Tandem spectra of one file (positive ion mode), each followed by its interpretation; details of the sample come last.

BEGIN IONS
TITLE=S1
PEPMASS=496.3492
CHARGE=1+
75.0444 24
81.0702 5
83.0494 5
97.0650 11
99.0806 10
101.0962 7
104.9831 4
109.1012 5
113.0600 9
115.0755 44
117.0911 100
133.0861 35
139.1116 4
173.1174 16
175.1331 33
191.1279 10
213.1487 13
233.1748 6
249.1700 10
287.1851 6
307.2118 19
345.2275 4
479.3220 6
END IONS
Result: Ion C24H50NO9+, likely [M+NH4]+ of C24H46O9; structure open. tR 525 s.
Annotated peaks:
  75.0444: C3H7O2+
  81.0702: C6H9+
  83.0494: C5H7O+
  97.0650: C6H9O+
  99.0806: C6H11O+
  101.0962: C6H13O+
  109.1012: C8H13+
  113.0600: C6H9O2+
  115.0755: C6H11O2+
  117.0911: C6H13O2+
  133.0861: C6H13O3+
  139.1116: C9H15O+
  173.1174: C9H17O3+
  175.1331: C9H19O3+
  191.1279: C9H19O4+
  213.1487: C12H21O3+
  233.1748: C12H25O4+
  249.1700: C12H25O5+
  307.2118: C15H31O6+
  479.3220: C24H47O9+ loss of NH3

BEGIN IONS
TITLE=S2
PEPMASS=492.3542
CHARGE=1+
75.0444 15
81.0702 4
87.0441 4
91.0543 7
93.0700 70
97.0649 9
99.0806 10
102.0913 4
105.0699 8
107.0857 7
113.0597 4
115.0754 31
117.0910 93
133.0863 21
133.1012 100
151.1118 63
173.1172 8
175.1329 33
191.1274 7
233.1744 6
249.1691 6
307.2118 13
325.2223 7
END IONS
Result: Ion C25H50NO8+, likely [M+NH4]+ of C25H46O8; structure open. tR 560 s.
Annotated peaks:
  75.0444: C3H7O2+
  81.0702: C6H9+
  87.0441: C4H7O2+
  91.0543: C7H7+
  93.0700: C7H9+
  97.0649: C6H9O+
  99.0806: C6H11O+
  105.0699: C8H9+
  107.0857: C8H11+
  113.0597: C6H9O2+
  115.0754: C6H11O2+
  117.0910: C6H13O2+
  133.0863: C6H13O3+
  133.1012: C10H13+
  151.1118: C10H15O+
  173.1172: C9H17O3+
  175.1329: C9H19O3+
  191.1274: C9H19O4+
  233.1744: C12H25O4+
  249.1691: C12H25O5+
  307.2118: C15H31O6+
  325.2223: C15H33O7+

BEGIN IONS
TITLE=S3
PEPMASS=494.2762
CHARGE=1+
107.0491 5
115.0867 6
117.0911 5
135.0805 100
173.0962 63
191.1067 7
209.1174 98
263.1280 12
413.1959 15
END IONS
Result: Ion C26H40NO8+, likely [M+NH4]+ of C26H36O8; structure open. Likely class: Benzene and substituted derivatives. tR 561 s.
Annotated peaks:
  107.0491: C7H7O+
  117.0911: C6H13O2+
  135.0805: C9H11O+
  173.0962: C12H13O+
  191.1067: C12H15O2+
  209.1174: C12H17O3+
  263.1280: C15H19O4+
  413.1959: C24H29O6+ loss of C2H11NO2

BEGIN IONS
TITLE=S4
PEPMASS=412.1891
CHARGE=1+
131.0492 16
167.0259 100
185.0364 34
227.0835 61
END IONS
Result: Ion C21H31ClNO5+, likely [M+NH4]+ of C21H27ClO5; structure open. tR 544 s.
Structure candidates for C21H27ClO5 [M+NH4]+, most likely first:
  CC(C)(c1ccc(OCC(O)CO)cc1)c1ccc(OCC(O)CCl)cc1, p=21%
  none of these, p=79%
Annotated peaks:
  131.0492: C9H7O+
  167.0259: C9H8ClO+
  185.0364: C9H10ClO2+
  227.0835: C12H16ClO2+

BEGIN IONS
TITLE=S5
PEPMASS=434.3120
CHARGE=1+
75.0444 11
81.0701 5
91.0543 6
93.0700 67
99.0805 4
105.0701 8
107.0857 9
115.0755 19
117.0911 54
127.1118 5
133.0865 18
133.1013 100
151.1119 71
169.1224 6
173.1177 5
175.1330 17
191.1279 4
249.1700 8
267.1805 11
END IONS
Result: Ion C22H44NO7+, likely [M+NH4]+ of C22H40O7; structure open. tR 519 s.
Annotated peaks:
  75.0444: C3H7O2+
  81.0701: C6H9+
  91.0543: C7H7+
  93.0700: C7H9+
  99.0805: C6H11O+
  105.0701: C8H9+
  107.0857: C8H11+
  115.0755: C6H11O2+
  117.0911: C6H13O2+
  127.1118: C8H15O+
  133.0865: C6H13O3+
  133.1013: C10H13+
  151.1119: C10H15O+
  169.1224: C10H17O2+
  173.1177: C9H17O3+
  175.1330: C9H19O3+
  191.1279: C9H19O4+
  249.1700: C12H25O5+
  267.1805: C12H27O6+

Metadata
Source given for the study: environmental samples
Mass spectrometer: Q Exactive
Preparation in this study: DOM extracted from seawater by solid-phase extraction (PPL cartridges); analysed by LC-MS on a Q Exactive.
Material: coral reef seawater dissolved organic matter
Setting: coral reef
Extract: solid-phase extraction (PPL)
Method: Q Exactive LC-MS
Study: DOM - Curacao Coral Reef
